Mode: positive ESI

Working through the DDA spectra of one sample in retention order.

spec = Spectrum(spectrum=1, pepmass=228.1959, retention_time_s=242, charge_state="1+", mz_values=np.array([55.0547, 67.0546, 69.0702, 71.0494, 81.0700, 83.0856, 85.0649, 93.0700, 95.0855, 97.0649, 97.1013, 99.0441, 107.0856, 109.1013, 111.0806, 119.0858, 123.0806, 133.1015, 137.0965, 147.1171, 149.0598, 149.1326, 151.1117, 151.1482, 175.1484, 193.1592, 209.1537, 228.1959]), intensity_values=np.array([20, 30, 24, 14, 46, 50, 11, 18, 100, 12, 30, 15, 13, 77, 13, 21, 19, 26, 11, 14, 21, 11, 12, 14, 67, 31, 12, 13]), ion=["C4H7+", "C5H7+", "C5H9+", "C4H7O+", "C6H9+", "C6H11+", "C5H9O+", "C7H9+", "C7H11+", "C6H9O+", "C7H13+", "C5H7O2+", "C8H11+", "C8H13+", "C7H11O+", "C9H11+", "C8H11O+", "C10H13+ loss of C3H13NO2", "", "C11H15+ loss of C2H11NO2", "", "C11H17+ loss of C2H9NO2", "C10H15O+ loss of C3H11NO", "C11H19+ loss of C2H7NO2", "C13H19+ loss of 2 H2O + NH3", "C13H21O+ loss of H2O + NH3", "", "C13H26NO2+ precursor"])
Interpretation: Ion formula C13H26NO2+; adduct and structure open. Likely class: Fatty Acyls.

spec = Spectrum(spectrum=2, pepmass=297.2424, retention_time_s=242, charge_state="1+", mz_values=np.array([67.0546, 69.0702, 71.0859, 81.0700, 83.0857, 85.1013, 93.0699, 95.0856, 97.0649, 97.1013, 99.0805, 107.0856, 109.0650, 109.1013, 113.0962, 119.0858, 121.1015, 123.0806, 123.1171, 125.0963, 133.1015, 135.1170, 147.1172, 149.1325, 173.1329, 261.2214, 263.1645, 279.2319]), intensity_values=np.array([65, 31, 21, 100, 18, 40, 34, 100, 20, 18, 25, 21, 19, 56, 43, 18, 25, 17, 28, 16, 28, 26, 17, 26, 17, 31, 17, 94]), ion=["C5H7+", "C5H9+", "C5H11+", "C6H9+", "C6H11+", "C6H13+", "C7H9+", "C7H11+", "C6H9O+", "C7H13+", "C6H11O+", "C8H11+", "C7H9O+", "C8H13+", "C7H13O+", "C9H11+", "C9H13+", "C8H11O+", "C9H15+", "C8H13O+", "C10H13+", "C10H15+", "C11H15+", "C11H17+", "", "C18H29O+ loss of 2 H2O", "", "C18H31O2+ loss of H2O"])
Interpretation: Ion formula C18H33O3+; adduct and structure open.

spec = Spectrum(spectrum=3, pepmass=318.2276, retention_time_s=242, charge_state="1+", mz_values=np.array([67.0546, 81.0700, 83.0857, 95.0856, 97.1012, 107.0856, 109.1013, 119.0858, 121.1014, 123.1170, 133.1015, 135.1171, 137.0964, 139.0757, 145.1014, 153.0912, 155.1067, 181.1225, 201.1642, 202.1675, 219.1744, 220.1777, 237.1849, 238.1882, 247.1692, 265.1798, 266.1830, 283.1904]), intensity_values=np.array([11, 29, 5, 33, 6, 5, 27, 7, 14, 12, 6, 19, 10, 22, 7, 12, 6, 5, 54, 8, 46, 9, 100, 17, 10, 36, 6, 20]), ion=["C5H7+", "C6H9+", "C6H11+", "C7H11+", "C7H13+", "C8H11+", "C8H13+", "C9H11+", "C9H13+", "C9H15+", "C10H13+", "C10H15+", "C9H13O+", "C8H11O2+", "C11H13+", "C9H13O2+", "C9H15O2+", "", "C15H21+", "", "C15H23O+ loss of CH9NO4", "", "C15H25O2+ loss of CH7NO3", "", "C16H23O2+ loss of H9NO3", "C16H25O3+ loss of 2 H2O + NH3", "", "C16H27O4+ loss of H2O + NH3"])
Interpretation: Ion C16H32NO5+, likely [M+NH4]+ of C16H28O5; structure open.

spec = Spectrum(spectrum=4, pepmass=433.2430, retention_time_s=243, charge_state="1+", mz_values=np.array([55.0547, 67.0546, 69.0338, 81.0337, 81.0700, 83.0856, 93.0699, 97.1012, 98.1046, 107.0856, 109.1013, 125.0963, 126.0997, 135.0807, 143.1068, 153.0910, 171.1016, 189.1124, 190.1159, 209.1174, 227.1277, 228.1311, 245.1384, 246.1416, 268.0969, 397.2214, 415.2329, 416.2363]), intensity_values=np.array([12, 8, 4, 9, 9, 12, 5, 50, 5, 17, 5, 63, 5, 9, 6, 9, 17, 45, 4, 4, 100, 11, 32, 5, 5, 12, 25, 7]), ion=["C4H7+", "C5H7+", "C4H5O+", "C5H5O+", "C6H9+", "C6H11+", "C7H9+", "C7H13+", "", "C8H11+", "C8H13+", "C8H13O+", "", "C9H11O+", "C8H15O2+", "C9H13O2+", "C9H15O3+", "C9H17O4+", "", "C12H17O3+", "C12H19O4+", "", "C12H21O5+", "", "", "C21H33O7+ loss of 2 H2O", "C21H35O8+ loss of H2O", ""])
Interpretation: Ion formula probably C21H37O9+.

spec = Spectrum(spectrum=5, pepmass=415.2322, retention_time_s=244, charge_state="1+", mz_values=np.array([55.0547, 67.0546, 69.0338, 69.0702, 71.0495, 79.0544, 81.0700, 83.0856, 93.0700, 97.1012, 98.1045, 99.0441, 101.0598, 107.0856, 111.0806, 125.0963, 126.0997, 135.0806, 153.0912, 161.1325, 171.1018, 189.1124, 216.1053, 227.1278, 230.1209, 288.1265, 397.2222, 415.2318]), intensity_values=np.array([23, 9, 11, 8, 9, 10, 15, 24, 9, 85, 8, 15, 7, 29, 9, 100, 7, 12, 10, 11, 25, 52, 12, 48, 11, 9, 10, 28]), ion=["C4H7+", "C5H7+", "C4H5O+", "C5H9+", "C4H7O+", "C6H7+", "C6H9+", "C6H11+", "C7H9+", "C7H13+", "", "C5H7O2+", "C5H9O2+", "C8H11+", "C7H11O+", "C8H13O+", "", "C9H11O+", "C9H13O2+", "C12H17+", "C9H15O3+", "C9H17O4+", "", "C12H19O4+", "", "", "C21H33O7+ loss of H2O", "C21H35O8+ precursor"])
Interpretation: Ion formula C21H35O8+; adduct and structure open.

spec = Spectrum(spectrum=6, pepmass=482.3475, retention_time_s=245, charge_state="1+", mz_values=np.array([81.0701, 95.0855, 99.0441, 105.0700, 109.1013, 111.0805, 133.1014, 143.0858, 145.1014, 149.0961, 157.1013, 159.1168, 169.1010, 197.1332, 209.1327, 225.1639, 251.1794, 253.1950, 269.1900, 285.1849, 311.2006, 393.2789, 394.2815, 411.2892, 412.2930, 429.3002, 430.3040, 447.3123]), intensity_values=np.array([21, 26, 15, 14, 21, 14, 13, 17, 30, 14, 15, 14, 27, 16, 16, 13, 59, 13, 14, 33, 45, 92, 33, 100, 35, 57, 20, 27]), ion=["C6H9+", "C7H11+", "C5H7O2+", "C8H9+", "C8H13+", "C7H11O+", "C10H13+", "C11H11+", "C11H13+", "C10H13O+", "C12H13+", "C12H15+", "C13H13+", "C15H17+", "C16H17+", "C17H21+", "C19H23+", "C19H25+", "", "", "", "C27H37O2+ loss of H11NO4", "", "C27H39O3+ loss of H9NO3", "", "C27H41O4+ loss of 2 H2O + NH3", "", "C27H43O5+ loss of H2O + NH3"])
Interpretation: Ion C27H48NO6+, likely [M+NH4]+ of C27H44O6; structure open. Likely class: Steroids and steroid derivatives.

spec = Spectrum(spectrum=7, pepmass=468.3685, retention_time_s=246, charge_state="1+", mz_values=np.array([81.0701, 95.0856, 109.1014, 119.0858, 121.1014, 133.1016, 143.0858, 145.1014, 157.1012, 159.1169, 169.1014, 171.1169, 197.1330, 199.1487, 213.1643, 225.1639, 251.1796, 253.1953, 279.2111, 297.2213, 361.2897, 379.2996, 380.3031, 397.3102, 398.3139, 415.3208, 416.3245, 433.3313]), intensity_values=np.array([32, 29, 62, 16, 19, 16, 18, 67, 17, 19, 30, 34, 19, 17, 15, 22, 41, 26, 17, 38, 17, 83, 31, 100, 35, 45, 16, 29]), ion=["C6H9+", "C7H11+", "C8H13+", "C9H11+", "C9H13+", "C10H13+", "C11H11+", "C11H13+", "C12H13+", "C12H15+", "C13H13+", "C13H15+", "C15H17+", "C15H19+", "C16H21+", "C17H21+", "C19H23+", "C19H25+", "", "", "", "C27H39O+ loss of H11NO4", "", "C27H41O2+ loss of H9NO3", "", "C27H43O3+ loss of 2 H2O + NH3", "", "C27H45O4+ loss of H2O + NH3"])
Interpretation: Ion C27H50NO5+, likely [M+NH4]+ of C27H46O5; structure open. Likely class: Steroids and steroid derivatives.

spec = Spectrum(spectrum=8, pepmass=332.2793, retention_time_s=247, charge_state="1+", mz_values=np.array([55.0547, 67.0546, 69.0702, 81.0701, 83.0856, 85.0649, 85.1014, 93.0699, 95.0856, 97.0650, 97.1013, 107.0857, 109.0650, 109.1013, 111.0806, 113.0962, 121.1014, 123.0808, 125.0964, 127.0757, 129.0913, 149.0599, 171.1017, 189.1125, 277.2163, 278.2199, 295.2270, 296.2309]), intensity_values=np.array([14, 18, 19, 49, 24, 23, 18, 22, 43, 21, 23, 15, 29, 16, 19, 14, 29, 15, 40, 100, 48, 36, 37, 89, 15, 16, 21, 19]), ion=["C4H7+", "C5H7+", "C5H9+", "C6H9+", "C6H11+", "C5H9O+", "C6H13+", "C7H9+", "C7H11+", "C6H9O+", "C7H13+", "C8H11+", "C7H9O+", "C8H13+", "C7H11O+", "C7H13O+", "C9H13+", "C8H11O+", "C8H13O+", "C7H11O2+", "C7H13O2+", "", "C9H15O3+", "C9H17O4+", "", "", "", ""])
Interpretation: Ion formula C18H38NO4+; adduct and structure open.

spec = Spectrum(spectrum=9, pepmass=158.1540, retention_time_s=247, charge_state="1+", mz_values=np.array([57.0704, 97.0077, 102.0914, 103.0948, 106.9921, 112.1123, 113.9639, 125.0028, 158.1541]), intensity_values=np.array([8, 2, 38, 2, 6, 2, 2, 6, 100]), ion=["C4H9+", "", "C5H12NO+ loss of C4H8", "", "", "C7H14N+ loss of C2H6O", "", "", "C9H20NO+ precursor"])
Interpretation: Ion formula C9H20NO+; adduct and structure open.

spec = Spectrum(spectrum=10, pepmass=173.1174, retention_time_s=250, charge_state="1+", mz_values=np.array([55.0547, 57.0704, 59.0496, 60.0449, 67.0546, 68.0580, 71.0495, 81.0701, 83.0857, 85.0648, 86.0964, 93.0699, 95.0855, 97.0650, 100.1121, 109.1013, 110.1047, 119.0856, 122.0194, 128.1436, 132.0039, 137.0965, 149.9408, 150.0143, 155.1068, 173.1174]), intensity_values=np.array([6, 4, 8, 8, 90, 4, 4, 12, 9, 4, 10, 5, 8, 4, 16, 100, 9, 9, 10, 10, 8, 6, 5, 14, 9, 13]), ion=["C4H7+", "C4H9+", "C3H7O+", "", "C5H7+", "", "C4H7O+", "C6H9+ loss of C3H8O3", "C6H11+ loss of C3H6O3", "C5H9O+ loss of C4H8O2", "", "C7H9+ loss of C2H8O3", "C7H11+ loss of C2H6O3", "C6H9O+ loss of C3H8O2", "", "C8H13+ loss of CH2O2 + H2O", "", "C9H11+ loss of 3 H2O", "", "", "", "C9H13O+ loss of 2 H2O", "", "", "C9H15O2+ loss of H2O", "C9H17O3+ precursor"])
Interpretation: Ion C9H17O3+, likely [M+H]+ of C9H16O3; structure open.

spec = Spectrum(spectrum=11, pepmass=334.2234, retention_time_s=251, charge_state="1+", mz_values=np.array([55.0547, 69.0702, 79.0544, 81.0337, 81.0700, 83.0857, 95.0856, 97.0649, 97.1013, 99.0441, 107.0859, 109.0650, 111.0806, 113.0598, 115.0756, 119.0858, 121.1013, 123.0806, 125.0964, 129.0913, 143.1067, 157.0861, 163.1115, 175.0968, 189.1126, 234.2214, 299.1854, 317.2100]), intensity_values=np.array([10, 15, 10, 48, 21, 49, 18, 19, 13, 10, 21, 13, 38, 10, 13, 10, 15, 12, 32, 89, 14, 30, 10, 100, 32, 20, 14, 19]), ion=["C4H7+", "C5H9+", "C6H7+", "C5H5O+", "C6H9+", "C6H11+", "C7H11+", "C6H9O+", "C7H13+", "C5H7O2+", "C8H11+", "C7H9O+", "C7H11O+", "C6H9O2+", "C6H11O2+", "C9H11+", "C9H13+", "C8H11O+", "C8H13O+", "C7H13O2+", "C8H15O2+", "C8H13O3+", "C11H15O+", "C8H15O4+", "C9H17O4+", "", "C16H27O5+ loss of H2O + NH3", ""])
Interpretation: Ion C16H32NO6+, likely [M+NH4]+ of C16H28O6; structure open.

spec = Spectrum(spectrum=12, pepmass=239.1279, retention_time_s=256, charge_state="1+", mz_values=np.array([57.0340, 59.0496, 67.0547, 69.0703, 71.0858, 81.0701, 83.0856, 89.0598, 93.0699, 95.0857, 105.0337, 106.0368, 107.0857, 109.1013, 121.1014, 123.0807, 125.0965, 137.0963, 149.0600, 163.0754, 164.0790, 203.1432, 221.1539]), intensity_values=np.array([5, 54, 5, 4, 5, 7, 4, 5, 4, 12, 93, 8, 9, 8, 10, 21, 8, 7, 5, 100, 11, 5, 5]), ion=["C3H5O+", "C3H7O+", "C5H7+", "C5H9+", "C5H11+", "C6H9+", "C6H11+", "C4H9O2+", "C7H9+", "C7H11+", "C7H5O+", "", "C8H11+", "C8H13+", "C9H13+", "C8H11O+", "C8H13O+", "C9H13O+", "C9H9O2+ loss of C4H10O2", "C10H11O2+ loss of C3H8O2", "", "", ""])
Interpretation: Ion C13H19O4+, likely [M+H]+ of C13H18O4; structure open. Likely class: Benzene and substituted derivatives.
Chance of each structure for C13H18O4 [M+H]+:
- 0.10 1-(2-hydroxypropoxy)propan-2-yl benzoate, CC(O)COCC(C)OC(=O)c1ccccc1
- 0.90 other
